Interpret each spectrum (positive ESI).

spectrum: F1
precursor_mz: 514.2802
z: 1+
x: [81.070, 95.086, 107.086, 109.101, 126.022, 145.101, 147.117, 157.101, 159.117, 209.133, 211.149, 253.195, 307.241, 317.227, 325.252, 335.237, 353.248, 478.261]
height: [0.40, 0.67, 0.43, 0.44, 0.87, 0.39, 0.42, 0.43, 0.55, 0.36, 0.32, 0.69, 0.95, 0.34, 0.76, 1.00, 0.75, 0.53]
Ion C26H44NO7S+, likely [M+H]+ of C26H43NO7S; structure open. Likely class: Steroids and steroid derivatives. RT 3.2 min.
Fragment ions: 81.070: C6H9+; 95.086: C7H11+; 107.086: C8H11+; 109.101: C8H13+; 126.022: C2H8NO3S+; 145.101: C11H13+; 147.117: C11H15+; 157.101: C12H13+; 159.117: C12H15+; 209.133: C16H17+; 211.149: C16H19+; 253.195: C19H25+; 307.241: C23H31+; 317.227: C24H29+; 325.252: C23H33O+; 335.237: C24H31O+; 353.248: C24H33O2+; 478.261: C26H40NO5S+ loss of 2 H2O
Candidates for C26H43NO7S [M+H]+, with the chance of each: 20% CC(=CCC(=O)NCCS(=O)(=O)O)C1CCC2C3C(O)C(O)C4CC(O)CCC4(C)C3CCC12C (in silico); 3% CC(C=CC(=O)NCCS(=O)(=O)O)C1CCC2C3C(O)CC4CC(O)CCC4(C)C3CC(O)C12C (in silico); 77% not listed

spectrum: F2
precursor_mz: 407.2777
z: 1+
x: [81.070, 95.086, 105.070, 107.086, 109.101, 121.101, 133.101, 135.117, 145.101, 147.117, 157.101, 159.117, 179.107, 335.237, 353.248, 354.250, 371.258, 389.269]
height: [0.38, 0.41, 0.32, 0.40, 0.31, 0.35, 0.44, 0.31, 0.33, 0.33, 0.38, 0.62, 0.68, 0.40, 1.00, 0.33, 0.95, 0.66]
Ion C24H39O5+, likely [M+H]+ of C24H38O5; structure open. RT 3.3 min.
Fragment ions: 81.070: C6H9+; 95.086: C7H11+; 105.070: C8H9+; 107.086: C8H11+; 109.101: C8H13+; 121.101: C9H13+; 133.101: C10H13+; 135.117: C10H15+; 145.101: C11H13+; 147.117: C11H15+; 157.101: C12H13+; 159.117: C12H15+; 179.107: C11H15O2+; 335.237: C24H31O+ loss of H8O4; 353.248: C24H33O2+ loss of 3 H2O; 371.258: C24H35O3+ loss of 2 H2O; 389.269: C24H37O4+ loss of H2O

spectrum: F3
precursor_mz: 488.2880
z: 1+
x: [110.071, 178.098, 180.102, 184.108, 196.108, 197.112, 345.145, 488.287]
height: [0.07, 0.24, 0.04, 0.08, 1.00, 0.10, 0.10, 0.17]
No confident match or formula. RT 3.1 min.

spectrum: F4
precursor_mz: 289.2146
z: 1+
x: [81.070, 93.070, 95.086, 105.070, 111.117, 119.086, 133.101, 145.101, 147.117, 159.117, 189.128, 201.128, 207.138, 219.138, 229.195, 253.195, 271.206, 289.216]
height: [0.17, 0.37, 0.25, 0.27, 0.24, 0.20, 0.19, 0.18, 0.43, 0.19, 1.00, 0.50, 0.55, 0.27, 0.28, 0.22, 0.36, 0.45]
The ion is C19H29O2+. RT 3.3 min.
Fragment ions: 81.070: C6H9+; 93.070: C7H9+; 95.086: C7H11+; 105.070: C8H9+; 111.117: C8H15+; 119.086: C9H11+; 133.101: C10H13+; 145.101: C11H13+; 147.117: C11H15+; 159.117: C12H15+; 189.128: C13H17O+; 201.128: C14H17O+ loss of C5H12O; 207.138: C13H19O2+ loss of C6H10; 219.138: C14H19O2+ loss of C5H10; 229.195: C17H25+ loss of C2H4O2; 253.195: C19H25+ loss of 2 H2O; 271.206: C19H27O+ loss of H2O; 289.216: precursor

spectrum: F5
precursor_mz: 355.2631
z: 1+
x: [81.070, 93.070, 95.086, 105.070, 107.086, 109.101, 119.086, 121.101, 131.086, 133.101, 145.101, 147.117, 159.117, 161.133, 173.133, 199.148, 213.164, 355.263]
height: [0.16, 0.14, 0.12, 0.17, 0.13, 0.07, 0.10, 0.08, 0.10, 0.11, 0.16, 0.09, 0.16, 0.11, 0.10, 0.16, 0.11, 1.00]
The ion is C24H35O2+. RT 3.3 min.
Fragment ions: 81.070: C6H9+; 93.070: C7H9+; 95.086: C7H11+; 105.070: C8H9+; 107.086: C8H11+; 109.101: C8H13+; 119.086: C9H11+; 121.101: C9H13+; 131.086: C10H11+; 133.101: C10H13+; 145.101: C11H13+; 147.117: C11H15+; 159.117: C12H15+; 161.133: C12H17+; 173.133: C13H17+; 199.148: C15H19+; 213.164: C16H21+; 355.263: precursor

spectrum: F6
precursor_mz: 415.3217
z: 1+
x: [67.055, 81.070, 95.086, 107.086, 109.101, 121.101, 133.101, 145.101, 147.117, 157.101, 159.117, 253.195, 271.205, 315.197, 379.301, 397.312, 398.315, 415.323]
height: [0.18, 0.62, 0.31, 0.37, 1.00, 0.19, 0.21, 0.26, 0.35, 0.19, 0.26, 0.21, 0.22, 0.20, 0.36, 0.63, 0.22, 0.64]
The ion is C27H43O3+. RT 3.1 min.
Fragment ions: 67.055: C5H7+; 81.070: C6H9+; 95.086: C7H11+; 107.086: C8H11+; 109.101: C8H13+; 121.101: C9H13+; 133.101: C10H13+; 145.101: C11H13+; 147.117: C11H15+; 157.101: C12H13+; 159.117: C12H15+; 253.195: C19H25+; 271.205: C19H27O+; 315.197: C20H27O3+; 379.301: C27H39O+ loss of 2 H2O; 397.312: C27H41O2+ loss of H2O; 415.323: precursor

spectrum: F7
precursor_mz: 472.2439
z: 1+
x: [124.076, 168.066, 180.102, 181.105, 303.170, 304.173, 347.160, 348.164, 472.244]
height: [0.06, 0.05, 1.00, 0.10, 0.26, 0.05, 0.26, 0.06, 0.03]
Not annotated. RT 3.2 min.

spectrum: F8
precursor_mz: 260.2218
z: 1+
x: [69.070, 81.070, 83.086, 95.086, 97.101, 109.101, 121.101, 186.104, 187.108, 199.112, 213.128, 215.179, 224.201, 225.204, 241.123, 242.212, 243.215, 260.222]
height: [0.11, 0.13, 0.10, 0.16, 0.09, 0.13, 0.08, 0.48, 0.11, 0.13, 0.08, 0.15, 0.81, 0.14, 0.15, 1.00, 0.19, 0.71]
Ion C14H30NO3+, likely [M+H]+ of C14H29NO3; structure open. RT 3.0 min.
Fragment ions: 69.070: C5H9+; 81.070: C6H9+; 83.086: C6H11+; 95.086: C7H11+; 97.101: C7H13+; 109.101: C8H13+; 121.101: C9H13+; 224.201: C14H26NO+ loss of 2 H2O; 242.212: C14H28NO2+ loss of H2O; 260.222: precursor

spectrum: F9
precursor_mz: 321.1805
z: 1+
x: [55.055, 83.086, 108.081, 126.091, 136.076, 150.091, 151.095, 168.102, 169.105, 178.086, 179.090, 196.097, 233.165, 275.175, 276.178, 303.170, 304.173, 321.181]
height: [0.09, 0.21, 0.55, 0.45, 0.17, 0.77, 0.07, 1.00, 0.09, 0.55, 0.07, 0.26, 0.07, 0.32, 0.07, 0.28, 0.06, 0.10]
The ion is C17H25N2O4+. RT 3.1 min.
Fragment ions: 55.055: C4H7+; 83.086: C6H11+; 108.081: C7H10N+; 126.091: C7H12NO+; 136.076: C8H10NO+; 150.091: C9H12NO+; 168.102: C9H14NO2+; 178.086: C10H12NO2+; 196.097: C10H14NO3+; 233.165: C14H21N2O+ loss of C3H4O3; 275.175: C16H23N2O2+ loss of CH2O2; 303.170: C17H23N2O3+ loss of H2O; 321.181: precursor

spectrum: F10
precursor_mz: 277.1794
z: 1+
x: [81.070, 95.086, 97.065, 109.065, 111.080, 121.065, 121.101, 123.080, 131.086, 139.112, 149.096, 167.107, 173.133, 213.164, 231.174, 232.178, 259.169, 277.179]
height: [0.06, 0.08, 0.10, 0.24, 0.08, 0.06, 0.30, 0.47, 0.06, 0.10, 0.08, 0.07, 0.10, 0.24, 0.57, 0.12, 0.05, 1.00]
The ion is C17H25O3+. RT 3.2 min.
Fragment ions: 81.070: C6H9+; 95.086: C7H11+; 97.065: C6H9O+; 109.065: C7H9O+; 111.080: C7H11O+; 121.065: C8H9O+; 121.101: C9H13+; 123.080: C8H11O+; 131.086: C10H11+; 139.112: C9H15O+; 149.096: C10H13O+; 167.107: C10H15O2+; 173.133: C13H17+; 213.164: C16H21+ loss of CH2O2 + H2O; 231.174: C16H23O+ loss of CH2O2; 259.169: C17H23O2+ loss of H2O; 277.179: precursor

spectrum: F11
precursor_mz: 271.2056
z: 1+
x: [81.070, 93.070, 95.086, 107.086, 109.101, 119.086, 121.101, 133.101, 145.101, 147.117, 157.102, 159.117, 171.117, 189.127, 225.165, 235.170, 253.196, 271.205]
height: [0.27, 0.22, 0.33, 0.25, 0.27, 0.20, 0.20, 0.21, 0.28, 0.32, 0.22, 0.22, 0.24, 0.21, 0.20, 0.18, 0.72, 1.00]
The ion is C19H27O+. Likely class: Steroids and steroid derivatives. RT 3.2 min.
Fragment ions: 81.070: C6H9+; 93.070: C7H9+; 95.086: C7H11+; 107.086: C8H11+; 109.101: C8H13+; 119.086: C9H11+; 121.101: C9H13+; 133.101: C10H13+; 145.101: C11H13+; 147.117: C11H15+; 157.102: C12H13+; 159.117: C12H15+; 171.117: C13H15+; 189.127: C13H17O+ loss of C6H10; 225.165: C17H21+ loss of C2H6O; 253.196: C19H25+ loss of H2O; 271.205: precursor

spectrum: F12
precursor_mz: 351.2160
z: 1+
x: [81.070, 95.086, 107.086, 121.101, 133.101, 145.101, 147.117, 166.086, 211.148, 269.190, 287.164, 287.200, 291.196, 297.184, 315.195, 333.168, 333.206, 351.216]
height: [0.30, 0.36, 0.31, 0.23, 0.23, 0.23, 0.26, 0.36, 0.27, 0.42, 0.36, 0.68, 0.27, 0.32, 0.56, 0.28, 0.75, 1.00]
The ion is C20H31O5+. RT 3.1 min.
Fragment ions: 81.070: C6H9+; 95.086: C7H11+; 107.086: C8H11+; 121.101: C9H13+; 133.101: C10H13+; 145.101: C11H13+; 147.117: C11H15+; 269.190: C19H25O+ loss of CH6O4; 287.164: C18H23O3+ loss of C2H8O2; 287.200: C19H27O2+ loss of CH2O2 + H2O; 291.196: C18H27O3+ loss of C2H4O2; 297.184: C20H25O2+ loss of 3 H2O; 315.195: C20H27O3+ loss of 2 H2O; 333.206: C20H29O4+ loss of H2O; 351.216: precursor

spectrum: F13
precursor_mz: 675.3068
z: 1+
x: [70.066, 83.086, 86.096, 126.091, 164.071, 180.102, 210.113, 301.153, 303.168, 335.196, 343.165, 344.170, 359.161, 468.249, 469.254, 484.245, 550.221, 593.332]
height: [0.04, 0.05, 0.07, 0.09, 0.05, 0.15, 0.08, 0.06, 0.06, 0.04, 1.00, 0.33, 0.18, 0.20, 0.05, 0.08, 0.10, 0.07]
Not annotated. RT 3.2 min.

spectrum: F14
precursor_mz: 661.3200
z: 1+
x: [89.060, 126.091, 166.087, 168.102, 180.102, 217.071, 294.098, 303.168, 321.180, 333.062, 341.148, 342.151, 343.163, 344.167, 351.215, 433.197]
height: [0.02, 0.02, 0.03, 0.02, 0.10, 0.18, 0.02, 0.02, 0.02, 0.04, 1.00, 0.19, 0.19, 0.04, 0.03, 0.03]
No confident match or formula. RT 3.1 min.

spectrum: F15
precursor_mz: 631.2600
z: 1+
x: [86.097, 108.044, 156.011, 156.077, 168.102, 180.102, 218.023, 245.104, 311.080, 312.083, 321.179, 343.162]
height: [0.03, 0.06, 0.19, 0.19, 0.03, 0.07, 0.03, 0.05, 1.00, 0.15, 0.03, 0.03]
Not annotated. RT 3.1 min.

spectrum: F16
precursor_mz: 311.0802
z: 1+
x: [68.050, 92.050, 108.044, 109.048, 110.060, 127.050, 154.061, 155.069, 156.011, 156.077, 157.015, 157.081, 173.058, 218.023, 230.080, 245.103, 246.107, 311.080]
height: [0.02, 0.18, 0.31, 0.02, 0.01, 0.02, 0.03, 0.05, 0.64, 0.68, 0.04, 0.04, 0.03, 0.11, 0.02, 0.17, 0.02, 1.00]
Sulfadimethoxine, C12H14N4O4S, [M+H]+, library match (level 2). SMILES COc1cc(NS(=O)(=O)c2ccc(N)cc2)nc(OC)n1 The isomer Sulfadoxine (COc1ncnc(NS(=O)(=O)c2ccc(N)cc2)c1OC) fits about as well. May be an in-source fragment of F15. RT 3.1 min.
Fragment ions: 92.050: C6H6N+; 108.044: C6H6NO+; 110.060: C6H8NO+; 127.050: C5H7N2O2+; 154.061: C6H8N3O2+; 156.011: C6H6NO2S+; 156.077: C6H10N3O2+; 218.023: C6H8N3O4S+ loss of C6H7N; 245.103: C12H13N4O2+ loss of H2O2S; 311.080: precursor

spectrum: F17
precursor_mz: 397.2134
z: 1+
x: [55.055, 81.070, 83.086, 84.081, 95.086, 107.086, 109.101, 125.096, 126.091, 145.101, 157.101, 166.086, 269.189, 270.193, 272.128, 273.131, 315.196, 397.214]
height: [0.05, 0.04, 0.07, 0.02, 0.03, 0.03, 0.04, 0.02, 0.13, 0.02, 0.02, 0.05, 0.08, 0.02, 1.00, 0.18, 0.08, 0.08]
Unassigned. RT 3.2 min.

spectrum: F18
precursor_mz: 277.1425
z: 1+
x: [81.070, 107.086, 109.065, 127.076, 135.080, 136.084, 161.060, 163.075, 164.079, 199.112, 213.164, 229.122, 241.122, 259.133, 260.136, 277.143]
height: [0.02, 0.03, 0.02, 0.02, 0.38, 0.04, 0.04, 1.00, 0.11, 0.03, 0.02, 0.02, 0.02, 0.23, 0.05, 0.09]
The ion is C16H21O4+. RT 3.1 min.
Fragment ions: 135.080: C9H11O+; 161.060: C10H9O2+; 163.075: C10H11O2+; 259.133: C16H19O3+ loss of H2O; 277.143: precursor

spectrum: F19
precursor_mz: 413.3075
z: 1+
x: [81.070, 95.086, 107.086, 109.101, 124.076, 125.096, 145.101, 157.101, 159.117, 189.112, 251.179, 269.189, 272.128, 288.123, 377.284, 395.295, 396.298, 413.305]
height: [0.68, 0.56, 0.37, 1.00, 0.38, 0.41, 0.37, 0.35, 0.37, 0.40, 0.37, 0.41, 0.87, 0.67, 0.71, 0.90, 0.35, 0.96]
The ion is C27H41O3+. May be an in-source fragment. RT 3.2 min.
Fragment ions: 81.070: C6H9+; 95.086: C7H11+; 107.086: C8H11+; 109.101: C8H13+; 125.096: C8H13O+; 145.101: C11H13+; 157.101: C12H13+; 159.117: C12H15+; 251.179: C19H23+; 269.189: C19H25O+; 377.284: C27H37O+ loss of 2 H2O; 395.295: C27H39O2+ loss of H2O; 413.305: precursor

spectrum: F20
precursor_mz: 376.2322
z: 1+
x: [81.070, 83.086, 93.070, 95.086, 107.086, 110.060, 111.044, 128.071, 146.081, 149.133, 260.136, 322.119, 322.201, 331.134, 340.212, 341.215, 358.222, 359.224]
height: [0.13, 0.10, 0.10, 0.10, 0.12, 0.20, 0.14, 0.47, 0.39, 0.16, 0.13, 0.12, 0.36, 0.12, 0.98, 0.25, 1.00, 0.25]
Ion C18H34NO7+, likely [M+H]+ of C18H33NO7; structure open. RT 3.1 min.
Fragment ions: 81.070: C6H9+; 83.086: C6H11+; 93.070: C7H9+; 95.086: C7H11+; 107.086: C8H11+; 110.060: C6H8NO+; 111.044: C6H7O2+; 128.071: C6H10NO2+; 146.081: C6H12NO3+; 149.133: C11H17+; 322.201: C18H28NO4+ loss of 3 H2O; 340.212: C18H30NO5+ loss of 2 H2O; 358.222: C18H32NO6+ loss of H2O

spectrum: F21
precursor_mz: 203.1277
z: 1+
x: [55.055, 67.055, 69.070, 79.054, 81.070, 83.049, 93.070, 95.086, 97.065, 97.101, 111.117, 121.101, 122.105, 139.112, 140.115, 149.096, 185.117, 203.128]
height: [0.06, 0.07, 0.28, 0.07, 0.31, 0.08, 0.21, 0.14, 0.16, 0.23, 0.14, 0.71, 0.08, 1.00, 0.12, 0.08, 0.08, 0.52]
Sebacic acid, C10H18O4, [M+H]+, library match (level 2). SMILES O=C(O)CCCCCCCCC(=O)O Lipid shorthand: FA 10:1;O2. Stereochemistry is not determined. RT 3.2 min.
Fragment ions: 55.055: C4H7+; 67.055: C5H7+; 69.070: C5H9+; 79.054: C6H7+; 81.070: C6H9+; 83.049: C5H7O+; 93.070: C7H9+; 95.086: C7H11+; 97.065: C6H9O+; 97.101: C7H13+; 111.117: C8H15+ loss of C2H4O4; 121.101: C9H13+ loss of CH6O4; 139.112: C9H15O+ loss of CH2O2 + H2O; 149.096: C10H13O+ loss of 3 H2O; 203.128: precursor

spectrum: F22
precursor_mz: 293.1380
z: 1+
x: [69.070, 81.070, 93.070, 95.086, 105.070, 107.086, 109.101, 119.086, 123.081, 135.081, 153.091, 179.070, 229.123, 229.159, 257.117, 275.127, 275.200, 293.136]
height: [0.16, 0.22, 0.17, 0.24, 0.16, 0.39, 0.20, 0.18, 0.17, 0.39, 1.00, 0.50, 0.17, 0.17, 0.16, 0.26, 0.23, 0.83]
Unassigned. RT 3.1 min.

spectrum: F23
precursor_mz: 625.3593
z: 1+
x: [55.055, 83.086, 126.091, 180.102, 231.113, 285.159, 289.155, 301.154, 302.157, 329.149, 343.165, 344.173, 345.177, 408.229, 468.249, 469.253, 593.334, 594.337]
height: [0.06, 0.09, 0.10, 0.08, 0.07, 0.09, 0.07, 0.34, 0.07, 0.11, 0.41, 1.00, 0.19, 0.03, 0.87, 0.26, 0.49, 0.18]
Ion C34H49N4O7+, likely [M+H]+ of C34H48N4O7; structure open. RT 3.2 min.
Fragment ions: 55.055: C4H7+; 83.086: C6H11+; 126.091: C7H12NO+; 180.102: C10H14NO2+; 231.113: C13H15N2O2+; 285.159: C17H21N2O2+; 289.155: C16H21N2O3+; 301.154: C17H21N2O3+; 329.149: C18H21N2O4+; 343.165: C19H23N2O4+; 344.173: C19H24N2O4+•; 468.249: C26H34N3O5+; 593.334: C33H45N4O6+ loss of CH4O

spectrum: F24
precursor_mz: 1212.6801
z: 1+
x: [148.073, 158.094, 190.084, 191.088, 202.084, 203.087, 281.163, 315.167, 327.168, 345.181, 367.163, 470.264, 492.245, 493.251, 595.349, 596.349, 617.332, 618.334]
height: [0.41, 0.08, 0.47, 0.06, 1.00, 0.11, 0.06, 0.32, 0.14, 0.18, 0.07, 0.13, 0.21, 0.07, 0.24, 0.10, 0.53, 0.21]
Not annotated. RT 3.3 min.

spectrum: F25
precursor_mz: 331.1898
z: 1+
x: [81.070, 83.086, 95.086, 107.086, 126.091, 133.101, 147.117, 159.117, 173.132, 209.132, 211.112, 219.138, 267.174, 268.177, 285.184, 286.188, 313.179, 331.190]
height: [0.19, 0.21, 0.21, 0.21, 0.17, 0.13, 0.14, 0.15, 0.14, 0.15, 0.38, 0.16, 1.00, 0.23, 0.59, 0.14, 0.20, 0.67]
Ion C20H27O4+, likely [M+H]+ of C20H26O4; structure open. RT 3.3 min.
Fragment ions: 81.070: C6H9+; 83.086: C6H11+; 95.086: C7H11+; 107.086: C8H11+; 133.101: C10H13+; 147.117: C11H15+; 159.117: C12H15+; 173.132: C13H17+; 209.132: C16H17+; 211.112: C15H15O+; 219.138: C14H19O2+; 267.174: C19H23O+ loss of CH2O2 + H2O; 285.184: C19H25O2+ loss of CH2O2; 313.179: C20H25O3+ loss of H2O; 331.190: precursor
Candidates for C20H26O4 [M+H]+, with the chance of each: 17% 15-Hydroxy-7-oxodehydroabietic acid, CC(C)(O)c1ccc2c(c1)C(=O)CC1C(C)(C(=O)O)CCCC21C; 9% C=C1C(=O)C23CCC4C(C)(C(=O)O)CCCC4(C)C2=CCC1(O)C3; 7% C=C(CO)c1ccc2c(c1)C(O)CC1C(C)(C(=O)O)CCCC21C; 4% C=C1C(=O)C23CC1CC=C2C1(C)CCCC(C)(C(=O)O)C1C(O)C3; 63% not listed

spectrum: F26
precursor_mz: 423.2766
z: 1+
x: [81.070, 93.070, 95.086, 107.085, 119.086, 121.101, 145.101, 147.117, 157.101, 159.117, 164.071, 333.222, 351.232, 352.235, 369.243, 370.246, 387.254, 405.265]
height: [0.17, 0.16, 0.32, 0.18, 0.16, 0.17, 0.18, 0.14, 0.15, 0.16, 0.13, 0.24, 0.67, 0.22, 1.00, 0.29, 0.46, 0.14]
Ion C24H39O6+, likely [M+H]+ of C24H38O6; structure open. RT 3.1 min.
Fragment ions: 81.070: C6H9+; 93.070: C7H9+; 95.086: C7H11+; 107.085: C8H11+; 119.086: C9H11+; 121.101: C9H13+; 145.101: C11H13+; 147.117: C11H15+; 157.101: C12H13+; 159.117: C12H15+; 333.222: C24H29O+ loss of H10O5; 351.232: C24H31O2+ loss of H8O4; 369.243: C24H33O3+ loss of 3 H2O; 387.254: C24H35O4+ loss of 2 H2O; 405.265: C24H37O5+ loss of H2O
Candidates for C24H38O6 [M+H]+, with the chance of each: 9% CC(CCC(=O)O)C1CCC2C3C(=O)C(O)C4CC(O)CCC4(C)C3CC(O)C12C; 8% CC(CCC(=O)O)C1CCC2C3C(O)CC4CC(O)CCC4(C)C3C(=O)C(O)C12C; 83% not listed

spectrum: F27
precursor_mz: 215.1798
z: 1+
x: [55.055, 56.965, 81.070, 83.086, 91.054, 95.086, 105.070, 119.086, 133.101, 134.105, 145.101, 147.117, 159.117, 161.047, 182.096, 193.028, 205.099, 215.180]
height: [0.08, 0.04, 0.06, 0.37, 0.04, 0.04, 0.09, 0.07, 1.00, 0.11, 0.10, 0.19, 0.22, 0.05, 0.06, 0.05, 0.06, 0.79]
The ion is C16H23+. RT 3.1 min.
Fragment ions: 55.055: C4H7+; 81.070: C6H9+; 83.086: C6H11+; 91.054: C7H7+; 95.086: C7H11+; 105.070: C8H9+; 119.086: C9H11+ loss of C7H12; 133.101: C10H13+ loss of C6H10; 145.101: C11H13+ loss of C5H10; 147.117: C11H15+ loss of C5H8; 159.117: C12H15+ loss of C4H8; 215.180: precursor

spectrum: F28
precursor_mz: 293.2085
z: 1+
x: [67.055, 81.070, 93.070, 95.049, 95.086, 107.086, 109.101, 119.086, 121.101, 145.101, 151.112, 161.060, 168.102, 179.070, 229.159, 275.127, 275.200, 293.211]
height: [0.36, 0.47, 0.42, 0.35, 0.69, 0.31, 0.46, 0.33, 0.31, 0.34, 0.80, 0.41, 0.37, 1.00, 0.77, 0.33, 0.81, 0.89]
The ion is C18H29O3+. RT 3.2 min.
Fragment ions: 67.055: C5H7+; 81.070: C6H9+; 93.070: C7H9+; 95.049: C6H7O+; 95.086: C7H11+; 107.086: C8H11+; 109.101: C8H13+; 119.086: C9H11+; 121.101: C9H13+; 145.101: C11H13+; 151.112: C10H15O+; 161.060: C10H9O2+; 179.070: C10H11O3+; 229.159: C16H21O+ loss of C2H8O2; 275.200: C18H27O2+ loss of H2O; 293.211: precursor

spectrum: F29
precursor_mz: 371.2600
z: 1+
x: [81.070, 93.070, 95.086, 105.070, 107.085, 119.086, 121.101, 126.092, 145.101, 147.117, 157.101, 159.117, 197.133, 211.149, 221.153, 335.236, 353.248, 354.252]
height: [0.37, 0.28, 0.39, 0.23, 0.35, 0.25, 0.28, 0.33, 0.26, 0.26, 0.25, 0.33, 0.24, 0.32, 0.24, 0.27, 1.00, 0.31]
The ion is C24H35O3+. Likely class: Steroids and steroid derivatives. RT 3.0 min.
Fragment ions: 81.070: C6H9+; 93.070: C7H9+; 95.086: C7H11+; 105.070: C8H9+; 107.085: C8H11+; 119.086: C9H11+; 121.101: C9H13+; 145.101: C11H13+; 147.117: C11H15+; 157.101: C12H13+; 159.117: C12H15+; 197.133: C15H17+; 211.149: C16H19+; 221.153: C14H21O2+; 335.236: C24H31O+ loss of 2 H2O; 353.248: C24H33O2+ loss of H2O

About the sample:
Species: Rattus norvegicus
MS platform: Q Exactive
Study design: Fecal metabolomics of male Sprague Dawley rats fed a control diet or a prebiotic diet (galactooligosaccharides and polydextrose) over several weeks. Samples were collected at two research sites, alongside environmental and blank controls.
Material: feces
Title: ONR RatStudy
MassIVE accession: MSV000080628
